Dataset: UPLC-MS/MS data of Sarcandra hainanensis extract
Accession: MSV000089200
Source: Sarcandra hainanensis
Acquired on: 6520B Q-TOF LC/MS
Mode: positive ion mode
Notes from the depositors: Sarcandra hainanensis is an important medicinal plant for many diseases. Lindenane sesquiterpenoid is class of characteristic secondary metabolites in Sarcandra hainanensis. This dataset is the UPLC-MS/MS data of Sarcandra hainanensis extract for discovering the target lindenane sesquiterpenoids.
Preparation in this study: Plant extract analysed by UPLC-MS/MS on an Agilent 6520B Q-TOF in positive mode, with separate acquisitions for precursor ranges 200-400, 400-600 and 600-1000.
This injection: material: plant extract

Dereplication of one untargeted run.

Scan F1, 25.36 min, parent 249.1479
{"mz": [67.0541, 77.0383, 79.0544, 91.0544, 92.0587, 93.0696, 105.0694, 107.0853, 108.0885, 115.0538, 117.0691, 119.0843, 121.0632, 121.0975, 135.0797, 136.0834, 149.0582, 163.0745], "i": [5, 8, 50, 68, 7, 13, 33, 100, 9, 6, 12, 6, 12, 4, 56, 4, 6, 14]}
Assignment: Likely formula C15H20O3 ([M+H]+, ion C15H21O3+).
Fragment ions: m/z 163.0745 C10H11O2+ (C5H10O lost); m/z 149.0582 C9H9O2+ (C6H12O lost); m/z 135.0797 C9H11O+ (C6H10O2 lost); m/z 121.0632 C8H9O+ (C7H12O2 lost); m/z 119.0843 C9H11+ (C6H10O3 lost); m/z 117.0691 C9H9+ (C6H12O3 lost); m/z 115.0538 C9H7+ (C6H14O3 lost); m/z 107.0853 C8H11+ (C7H10O3 lost); m/z 105.0694 C8H9+ (C7H12O3 lost); m/z 93.0696 C7H9+ (C8H12O3 lost); m/z 91.0544 C7H7+ (C8H14O3 lost); m/z 79.0544 C6H7+ (C9H14O3 lost); m/z 77.0383 C6H5+ (C9H16O3 lost); m/z 67.0541 C5H7+ (C10H14O3 lost)

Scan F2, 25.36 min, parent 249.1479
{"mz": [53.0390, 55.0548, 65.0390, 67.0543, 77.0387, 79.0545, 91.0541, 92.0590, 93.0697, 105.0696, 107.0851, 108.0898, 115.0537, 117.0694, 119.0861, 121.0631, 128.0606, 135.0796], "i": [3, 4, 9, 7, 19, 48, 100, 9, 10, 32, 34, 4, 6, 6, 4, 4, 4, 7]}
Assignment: Likely formula C15H20O3 ([M+H]+, ion C15H21O3+).
Fragment ions: m/z 135.0796 C9H11O+ (C6H10O2 lost); m/z 117.0694 C9H9+ (C6H12O3 lost); m/z 115.0537 C9H7+ (C6H14O3 lost); m/z 107.0851 C8H11+ (C7H10O3 lost); m/z 105.0696 C8H9+ (C7H12O3 lost); m/z 93.0697 C7H9+ (C8H12O3 lost); m/z 91.0541 C7H7+ (C8H14O3 lost); m/z 79.0545 C6H7+ (C9H14O3 lost); m/z 77.0387 C6H5+ (C9H16O3 lost); m/z 67.0543 C5H7+ (C10H14O3 lost); m/z 65.0390 C5H5+ (C10H16O3 lost)

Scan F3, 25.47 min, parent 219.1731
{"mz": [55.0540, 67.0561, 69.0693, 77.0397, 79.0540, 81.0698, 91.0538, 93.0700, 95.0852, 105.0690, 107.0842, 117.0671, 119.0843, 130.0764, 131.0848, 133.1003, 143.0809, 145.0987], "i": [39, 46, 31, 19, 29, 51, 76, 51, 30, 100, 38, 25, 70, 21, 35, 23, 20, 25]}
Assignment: Ion formula C15H23O+; adduct and structure open.
Fragment ions: m/z 119.0843 C9H11+ (C6H12O lost); m/z 107.0842 C8H11+ (C7H12O lost); m/z 105.0690 C8H9+ (C7H14O lost); m/z 95.0852 C7H11+ (C8H12O lost); m/z 93.0700 C7H9+ (C8H14O lost); m/z 91.0538 C7H7+ (C8H16O lost); m/z 81.0698 C6H9+ (C9H14O lost); m/z 79.0540 C6H7+ (C9H16O lost); m/z 77.0397 C6H5+ (C9H18O lost); m/z 69.0693 C5H9+ (C10H14O lost); m/z 55.0540 C4H7+ (C11H16O lost)

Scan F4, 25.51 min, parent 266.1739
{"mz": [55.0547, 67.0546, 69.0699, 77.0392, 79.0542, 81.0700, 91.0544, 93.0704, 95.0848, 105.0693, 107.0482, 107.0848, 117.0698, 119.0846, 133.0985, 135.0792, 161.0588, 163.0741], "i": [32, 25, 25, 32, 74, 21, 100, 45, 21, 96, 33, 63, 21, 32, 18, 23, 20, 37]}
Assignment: Likely formula C15H20O3 ([M+NH4]+, ion C15H24NO3+). Class: Prenol lipids.
Fragment ions: m/z 163.0741 C10H11O2+ (C5H13NO lost); m/z 135.0792 C9H11O+ (C6H13NO2 lost); m/z 119.0846 C9H11+ (C6H13NO3 lost); m/z 117.0698 C9H9+ (C6H15NO3 lost); m/z 107.0848 C8H11+ (C7H13NO3 lost); m/z 107.0482 C7H7O+ (C8H17NO2 lost); m/z 105.0693 C8H9+ (C7H15NO3 lost); m/z 95.0848 C7H11+ (C8H13NO3 lost); m/z 93.0704 C7H9+ (C8H15NO3 lost); m/z 91.0544 C7H7+ (C8H17NO3 lost); m/z 81.0700 C6H9+ (C9H15NO3 lost); m/z 79.0542 C6H7+ (C9H17NO3 lost); m/z 77.0392 C6H5+ (C9H19NO3 lost); m/z 69.0699 C5H9+ (C10H15NO3 lost); m/z 67.0546 C5H7+ (C10H17NO3 lost); m/z 55.0547 C4H7+

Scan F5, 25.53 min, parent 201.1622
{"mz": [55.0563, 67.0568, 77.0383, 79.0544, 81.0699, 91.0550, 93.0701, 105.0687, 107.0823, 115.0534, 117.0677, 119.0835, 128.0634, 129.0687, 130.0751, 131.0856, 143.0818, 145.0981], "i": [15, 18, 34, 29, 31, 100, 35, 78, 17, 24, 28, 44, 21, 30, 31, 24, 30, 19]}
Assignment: Ion formula C15H21+; adduct and structure open.
Fragment ions: m/z 119.0835 C9H11+ (C6H10 lost); m/z 115.0534 C9H7+ (C6H14 lost); m/z 105.0687 C8H9+ (C7H12 lost); m/z 93.0701 C7H9+ (C8H12 lost); m/z 91.0550 C7H7+ (C8H14 lost); m/z 81.0699 C6H9+ (C9H12 lost); m/z 79.0544 C6H7+ (C9H14 lost); m/z 77.0383 C6H5+ (C9H16 lost)

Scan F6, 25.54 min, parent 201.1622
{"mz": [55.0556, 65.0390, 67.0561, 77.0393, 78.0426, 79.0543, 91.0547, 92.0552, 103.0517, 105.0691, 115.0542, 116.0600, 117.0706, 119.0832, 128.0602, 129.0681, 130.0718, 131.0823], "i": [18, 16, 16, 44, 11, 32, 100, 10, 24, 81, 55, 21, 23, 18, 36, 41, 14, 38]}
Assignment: Ion formula C15H21+; adduct and structure open.
Fragment ions: m/z 117.0706 C9H9+ (C6H12 lost); m/z 115.0542 C9H7+ (C6H14 lost); m/z 105.0691 C8H9+ (C7H12 lost); m/z 91.0547 C7H7+ (C8H14 lost); m/z 79.0543 C6H7+ (C9H14 lost); m/z 77.0393 C6H5+ (C9H16 lost); m/z 65.0390 C5H5+ (C10H16 lost)

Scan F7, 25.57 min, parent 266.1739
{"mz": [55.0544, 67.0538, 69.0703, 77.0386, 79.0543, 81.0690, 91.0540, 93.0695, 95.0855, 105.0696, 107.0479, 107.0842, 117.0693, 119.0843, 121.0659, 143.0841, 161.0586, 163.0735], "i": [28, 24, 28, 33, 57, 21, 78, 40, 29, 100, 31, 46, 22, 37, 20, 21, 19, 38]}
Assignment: Likely formula C15H20O3 ([M+NH4]+, ion C15H24NO3+).
Fragment ions: m/z 163.0735 C10H11O2+ (C5H13NO lost); m/z 143.0841 C11H11+ (C4H13NO3 lost); m/z 119.0843 C9H11+ (C6H13NO3 lost); m/z 117.0693 C9H9+ (C6H15NO3 lost); m/z 107.0842 C8H11+ (C7H13NO3 lost); m/z 107.0479 C7H7O+ (C8H17NO2 lost); m/z 105.0696 C8H9+ (C7H15NO3 lost); m/z 95.0855 C7H11+ (C8H13NO3 lost); m/z 93.0695 C7H9+ (C8H15NO3 lost); m/z 91.0540 C7H7+ (C8H17NO3 lost); m/z 81.0690 C6H9+ (C9H15NO3 lost); m/z 79.0543 C6H7+ (C9H17NO3 lost); m/z 77.0386 C6H5+ (C9H19NO3 lost); m/z 69.0703 C5H9+ (C10H15NO3 lost); m/z 67.0538 C5H7+ (C10H17NO3 lost); m/z 55.0544 C4H7+

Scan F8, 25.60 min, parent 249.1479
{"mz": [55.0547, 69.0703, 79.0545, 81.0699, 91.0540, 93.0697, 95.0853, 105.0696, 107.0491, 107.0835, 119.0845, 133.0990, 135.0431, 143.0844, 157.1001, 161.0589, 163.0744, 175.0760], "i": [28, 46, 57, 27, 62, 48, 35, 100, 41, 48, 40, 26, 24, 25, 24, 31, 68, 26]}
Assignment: Likely formula C15H20O3 ([M+H]+, ion C15H21O3+).
Fragment ions: m/z 175.0760 C11H11O2+ (C4H10O lost); m/z 163.0744 C10H11O2+ (C5H10O lost); m/z 161.0589 C10H9O2+ (C5H12O lost); m/z 157.1001 C12H13+ (C3H8O3 lost); m/z 143.0844 C11H11+ (C4H10O3 lost); m/z 135.0431 C8H7O2+ (C7H14O lost); m/z 119.0845 C9H11+ (C6H10O3 lost); m/z 107.0835 C8H11+ (C7H10O3 lost); m/z 107.0491 C7H7O+ (C8H14O2 lost); m/z 105.0696 C8H9+ (C7H12O3 lost); m/z 95.0853 C7H11+ (C8H10O3 lost); m/z 93.0697 C7H9+ (C8H12O3 lost); m/z 91.0540 C7H7+ (C8H14O3 lost); m/z 81.0699 C6H9+ (C9H12O3 lost); m/z 79.0545 C6H7+ (C9H14O3 lost); m/z 69.0703 C5H9+ (C10H12O3 lost); m/z 55.0547 C4H7+ (C11H14O3 lost)

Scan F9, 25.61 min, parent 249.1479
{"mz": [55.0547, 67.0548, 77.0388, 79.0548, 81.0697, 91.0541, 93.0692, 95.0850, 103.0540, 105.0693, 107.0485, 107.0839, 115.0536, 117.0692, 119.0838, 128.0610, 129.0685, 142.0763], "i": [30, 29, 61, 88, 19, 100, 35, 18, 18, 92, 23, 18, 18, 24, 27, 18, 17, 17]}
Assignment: Likely formula C15H20O3 ([M+H]+, ion C15H21O3+).
Fragment ions: m/z 119.0838 C9H11+ (C6H10O3 lost); m/z 117.0692 C9H9+ (C6H12O3 lost); m/z 115.0536 C9H7+ (C6H14O3 lost); m/z 107.0839 C8H11+ (C7H10O3 lost); m/z 107.0485 C7H7O+ (C8H14O2 lost); m/z 105.0693 C8H9+ (C7H12O3 lost); m/z 103.0540 C8H7+ (C7H14O3 lost); m/z 95.0850 C7H11+ (C8H10O3 lost); m/z 93.0692 C7H9+ (C8H12O3 lost); m/z 91.0541 C7H7+ (C8H14O3 lost); m/z 81.0697 C6H9+ (C9H12O3 lost); m/z 79.0548 C6H7+ (C9H14O3 lost); m/z 77.0388 C6H5+ (C9H16O3 lost); m/z 67.0548 C5H7+ (C10H14O3 lost); m/z 55.0547 C4H7+ (C11H14O3 lost)

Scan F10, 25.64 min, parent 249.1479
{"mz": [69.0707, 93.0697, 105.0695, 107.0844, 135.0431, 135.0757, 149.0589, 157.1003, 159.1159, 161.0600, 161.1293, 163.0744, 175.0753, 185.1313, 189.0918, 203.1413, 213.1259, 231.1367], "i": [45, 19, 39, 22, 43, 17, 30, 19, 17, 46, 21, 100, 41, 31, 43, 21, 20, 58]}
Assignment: Likely formula C15H20O3 ([M+H]+, ion C15H21O3+).
Fragment ions: m/z 231.1367 C15H19O2+ (H2O lost); m/z 213.1259 C15H17O+ (2 H2O lost); m/z 203.1413 C14H19O+ (CH2O2 lost); m/z 189.0918 C12H13O2+ (C3H8O lost); m/z 185.1313 C14H17+ (CH2O2 + H2O lost); m/z 175.0753 C11H11O2+ (C4H10O lost); m/z 163.0744 C10H11O2+ (C5H10O lost); m/z 161.0600 C10H9O2+ (C5H12O lost); m/z 159.1159 C12H15+ (C3H6O3 lost); m/z 157.1003 C12H13+ (C3H8O3 lost); m/z 149.0589 C9H9O2+ (C6H12O lost); m/z 135.0431 C8H7O2+ (C7H14O lost); m/z 107.0844 C8H11+ (C7H10O3 lost); m/z 105.0695 C8H9+ (C7H12O3 lost); m/z 93.0697 C7H9+ (C8H12O3 lost); m/z 69.0707 C5H9+ (C10H12O3 lost)

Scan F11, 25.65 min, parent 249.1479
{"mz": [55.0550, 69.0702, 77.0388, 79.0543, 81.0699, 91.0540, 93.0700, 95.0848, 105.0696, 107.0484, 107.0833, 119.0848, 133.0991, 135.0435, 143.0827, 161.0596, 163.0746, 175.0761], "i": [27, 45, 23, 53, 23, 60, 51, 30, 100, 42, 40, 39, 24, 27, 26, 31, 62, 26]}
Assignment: Likely formula C15H20O3 ([M+H]+, ion C15H21O3+).
Fragment ions: m/z 175.0761 C11H11O2+ (C4H10O lost); m/z 163.0746 C10H11O2+ (C5H10O lost); m/z 161.0596 C10H9O2+ (C5H12O lost); m/z 135.0435 C8H7O2+ (C7H14O lost); m/z 119.0848 C9H11+ (C6H10O3 lost); m/z 107.0484 C7H7O+ (C8H14O2 lost); m/z 105.0696 C8H9+ (C7H12O3 lost); m/z 95.0848 C7H11+ (C8H10O3 lost); m/z 93.0700 C7H9+ (C8H12O3 lost); m/z 91.0540 C7H7+ (C8H14O3 lost); m/z 81.0699 C6H9+ (C9H12O3 lost); m/z 79.0543 C6H7+ (C9H14O3 lost); m/z 77.0388 C6H5+ (C9H16O3 lost); m/z 69.0702 C5H9+ (C10H12O3 lost); m/z 55.0550 C4H7+ (C11H14O3 lost)

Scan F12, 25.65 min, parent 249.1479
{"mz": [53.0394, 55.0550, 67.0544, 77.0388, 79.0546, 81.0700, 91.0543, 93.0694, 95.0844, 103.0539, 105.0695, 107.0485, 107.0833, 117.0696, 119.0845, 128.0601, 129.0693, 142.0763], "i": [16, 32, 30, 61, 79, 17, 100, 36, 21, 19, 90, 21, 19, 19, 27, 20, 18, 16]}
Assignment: Likely formula C15H20O3 ([M+H]+, ion C15H21O3+). Class: Prenol lipids.
Fragment ions: m/z 119.0845 C9H11+ (C6H10O3 lost); m/z 117.0696 C9H9+ (C6H12O3 lost); m/z 107.0485 C7H7O+ (C8H14O2 lost); m/z 105.0695 C8H9+ (C7H12O3 lost); m/z 103.0539 C8H7+ (C7H14O3 lost); m/z 95.0844 C7H11+ (C8H10O3 lost); m/z 93.0694 C7H9+ (C8H12O3 lost); m/z 91.0543 C7H7+ (C8H14O3 lost); m/z 81.0700 C6H9+ (C9H12O3 lost); m/z 79.0546 C6H7+ (C9H14O3 lost); m/z 77.0388 C6H5+ (C9H16O3 lost); m/z 67.0544 C5H7+ (C10H14O3 lost); m/z 55.0550 C4H7+ (C11H14O3 lost); m/z 53.0394 C4H5+ (C11H16O3 lost)

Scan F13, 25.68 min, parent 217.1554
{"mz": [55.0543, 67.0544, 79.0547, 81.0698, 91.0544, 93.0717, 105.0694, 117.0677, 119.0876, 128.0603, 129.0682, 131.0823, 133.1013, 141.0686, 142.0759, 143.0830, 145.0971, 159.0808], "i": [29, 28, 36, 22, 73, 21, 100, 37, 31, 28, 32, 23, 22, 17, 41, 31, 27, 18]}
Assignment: Ion formula C15H21O+; adduct and structure open.
Fragment ions: m/z 159.0808 C11H11O+ (C4H10 lost); m/z 105.0694 C8H9+ (C7H12O lost); m/z 91.0544 C7H7+ (C8H14O lost); m/z 81.0698 C6H9+ (C9H12O lost); m/z 79.0547 C6H7+ (C9H14O lost); m/z 67.0544 C5H7+ (C10H14O lost); m/z 55.0543 C4H7+ (C11H14O lost)

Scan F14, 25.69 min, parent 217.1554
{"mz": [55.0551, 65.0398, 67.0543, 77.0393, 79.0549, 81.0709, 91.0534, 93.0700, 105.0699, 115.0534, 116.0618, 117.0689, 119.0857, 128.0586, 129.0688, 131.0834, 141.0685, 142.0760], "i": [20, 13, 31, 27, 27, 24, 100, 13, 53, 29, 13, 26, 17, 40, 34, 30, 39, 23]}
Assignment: Ion formula C15H21O+; adduct and structure open.
Fragment ions: m/z 119.0857 C9H11+ (C6H10O lost); m/z 117.0689 C9H9+ (C6H12O lost); m/z 115.0534 C9H7+ (C6H14O lost); m/z 105.0699 C8H9+ (C7H12O lost); m/z 93.0700 C7H9+ (C8H12O lost); m/z 91.0534 C7H7+ (C8H14O lost); m/z 81.0709 C6H9+ (C9H12O lost); m/z 79.0549 C6H7+ (C9H14O lost); m/z 77.0393 C6H5+ (C9H16O lost); m/z 67.0543 C5H7+ (C10H14O lost); m/z 65.0398 C5H5+ (C10H16O lost); m/z 55.0551 C4H7+ (C11H14O lost)

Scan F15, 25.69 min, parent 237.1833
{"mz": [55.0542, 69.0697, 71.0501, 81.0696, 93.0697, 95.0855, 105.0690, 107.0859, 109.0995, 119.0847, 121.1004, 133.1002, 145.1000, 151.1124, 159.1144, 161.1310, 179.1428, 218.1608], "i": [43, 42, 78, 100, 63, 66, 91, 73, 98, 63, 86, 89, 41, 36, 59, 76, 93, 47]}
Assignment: Likely formula C15H24O2 ([M+H]+, ion C15H25O2+).
Fragment ions: m/z 179.1428 C12H19O+ (C3H6O lost); m/z 161.1310 C12H17+ (C3H8O2 lost); m/z 151.1124 C10H15O+ (C5H10O lost); m/z 119.0847 C9H11+ (C6H14O2 lost); m/z 109.0995 C8H13+ (C7H12O2 lost); m/z 107.0859 C8H11+ (C7H14O2 lost); m/z 105.0690 C8H9+ (C7H16O2 lost); m/z 95.0855 C7H11+ (C8H14O2 lost); m/z 93.0697 C7H9+ (C8H16O2 lost); m/z 81.0696 C6H9+ (C9H16O2 lost); m/z 71.0501 C4H7O+ (C11H18O lost); m/z 69.0697 C5H9+ (C10H16O2 lost); m/z 55.0542 C4H7+ (C11H18O2 lost)

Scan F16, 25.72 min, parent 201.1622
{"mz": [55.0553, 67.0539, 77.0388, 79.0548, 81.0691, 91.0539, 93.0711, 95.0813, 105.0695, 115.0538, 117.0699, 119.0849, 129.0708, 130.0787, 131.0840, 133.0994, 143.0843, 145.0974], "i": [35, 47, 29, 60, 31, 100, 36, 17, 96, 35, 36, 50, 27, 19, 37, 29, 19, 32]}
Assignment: Ion formula C15H21+; adduct and structure open.
Fragment ions: m/z 143.0843 C11H11+ (C4H10 lost); m/z 119.0849 C9H11+ (C6H10 lost); m/z 117.0699 C9H9+ (C6H12 lost); m/z 115.0538 C9H7+ (C6H14 lost); m/z 105.0695 C8H9+ (C7H12 lost); m/z 91.0539 C7H7+ (C8H14 lost); m/z 81.0691 C6H9+ (C9H12 lost); m/z 79.0548 C6H7+ (C9H14 lost); m/z 77.0388 C6H5+ (C9H16 lost); m/z 67.0539 C5H7+ (C10H14 lost); m/z 55.0553 C4H7+ (C11H14 lost)

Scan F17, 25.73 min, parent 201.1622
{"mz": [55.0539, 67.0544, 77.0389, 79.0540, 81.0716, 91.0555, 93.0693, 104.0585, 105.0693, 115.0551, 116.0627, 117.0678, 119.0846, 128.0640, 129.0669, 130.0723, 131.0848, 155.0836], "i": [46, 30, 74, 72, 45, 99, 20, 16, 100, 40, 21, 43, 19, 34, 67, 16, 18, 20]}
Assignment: Ion formula C15H21+; adduct and structure open.
Fragment ions: m/z 119.0846 C9H11+ (C6H10 lost); m/z 117.0678 C9H9+ (C6H12 lost); m/z 115.0551 C9H7+ (C6H14 lost); m/z 105.0693 C8H9+ (C7H12 lost); m/z 93.0693 C7H9+ (C8H12 lost); m/z 79.0540 C6H7+ (C9H14 lost); m/z 77.0389 C6H5+ (C9H16 lost); m/z 67.0544 C5H7+ (C10H14 lost); m/z 55.0539 C4H7+ (C11H14 lost)

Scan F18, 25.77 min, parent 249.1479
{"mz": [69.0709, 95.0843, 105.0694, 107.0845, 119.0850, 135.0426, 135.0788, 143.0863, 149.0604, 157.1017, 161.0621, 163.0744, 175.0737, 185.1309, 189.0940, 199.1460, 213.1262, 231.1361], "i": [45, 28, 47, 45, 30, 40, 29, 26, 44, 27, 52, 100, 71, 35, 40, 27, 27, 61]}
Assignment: Likely formula C15H20O3 ([M+H]+, ion C15H21O3+).
Fragment ions: m/z 231.1361 C15H19O2+ (H2O lost); m/z 213.1262 C15H17O+ (2 H2O lost); m/z 185.1309 C14H17+ (CH2O2 + H2O lost); m/z 175.0737 C11H11O2+ (C4H10O lost); m/z 163.0744 C10H11O2+ (C5H10O lost); m/z 157.1017 C12H13+ (C3H8O3 lost); m/z 149.0604 C9H9O2+ (C6H12O lost); m/z 143.0863 C11H11+ (C4H10O3 lost); m/z 135.0788 C9H11O+ (C6H10O2 lost); m/z 135.0426 C8H7O2+ (C7H14O lost); m/z 119.0850 C9H11+ (C6H10O3 lost); m/z 107.0845 C8H11+ (C7H10O3 lost); m/z 105.0694 C8H9+ (C7H12O3 lost); m/z 95.0843 C7H11+ (C8H10O3 lost); m/z 69.0709 C5H9+ (C10H12O3 lost)

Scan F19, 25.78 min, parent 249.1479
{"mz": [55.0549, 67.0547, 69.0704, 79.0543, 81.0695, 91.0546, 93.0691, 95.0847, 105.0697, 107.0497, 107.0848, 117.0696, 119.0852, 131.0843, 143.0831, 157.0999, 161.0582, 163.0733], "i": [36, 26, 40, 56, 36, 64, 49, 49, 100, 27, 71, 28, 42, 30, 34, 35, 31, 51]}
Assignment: Likely formula C15H20O3 ([M+H]+, ion C15H21O3+).
Fragment ions: m/z 163.0733 C10H11O2+ (C5H10O lost); m/z 161.0582 C10H9O2+ (C5H12O lost); m/z 157.0999 C12H13+ (C3H8O3 lost); m/z 119.0852 C9H11+ (C6H10O3 lost); m/z 117.0696 C9H9+ (C6H12O3 lost); m/z 107.0848 C8H11+ (C7H10O3 lost); m/z 107.0497 C7H7O+ (C8H14O2 lost); m/z 105.0697 C8H9+ (C7H12O3 lost); m/z 95.0847 C7H11+ (C8H10O3 lost); m/z 93.0691 C7H9+ (C8H12O3 lost); m/z 91.0546 C7H7+ (C8H14O3 lost); m/z 81.0695 C6H9+ (C9H12O3 lost); m/z 79.0543 C6H7+ (C9H14O3 lost); m/z 69.0704 C5H9+ (C10H12O3 lost); m/z 67.0547 C5H7+ (C10H14O3 lost); m/z 55.0549 C4H7+ (C11H14O3 lost)

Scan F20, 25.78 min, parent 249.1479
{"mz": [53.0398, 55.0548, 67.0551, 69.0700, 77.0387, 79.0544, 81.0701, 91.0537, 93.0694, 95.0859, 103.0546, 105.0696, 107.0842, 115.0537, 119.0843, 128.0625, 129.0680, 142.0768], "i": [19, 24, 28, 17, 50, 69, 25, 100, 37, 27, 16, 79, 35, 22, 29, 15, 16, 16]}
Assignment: Likely formula C15H20O3 ([M+H]+, ion C15H21O3+). Class: Prenol lipids.
Fragment ions: m/z 119.0843 C9H11+ (C6H10O3 lost); m/z 115.0537 C9H7+ (C6H14O3 lost); m/z 107.0842 C8H11+ (C7H10O3 lost); m/z 105.0696 C8H9+ (C7H12O3 lost); m/z 103.0546 C8H7+ (C7H14O3 lost); m/z 95.0859 C7H11+ (C8H10O3 lost); m/z 93.0694 C7H9+ (C8H12O3 lost); m/z 91.0537 C7H7+ (C8H14O3 lost); m/z 81.0701 C6H9+ (C9H12O3 lost); m/z 79.0544 C6H7+ (C9H14O3 lost); m/z 77.0387 C6H5+ (C9H16O3 lost); m/z 69.0700 C5H9+ (C10H12O3 lost); m/z 67.0551 C5H7+ (C10H14O3 lost); m/z 55.0548 C4H7+ (C11H14O3 lost); m/z 53.0398 C4H5+ (C11H16O3 lost)
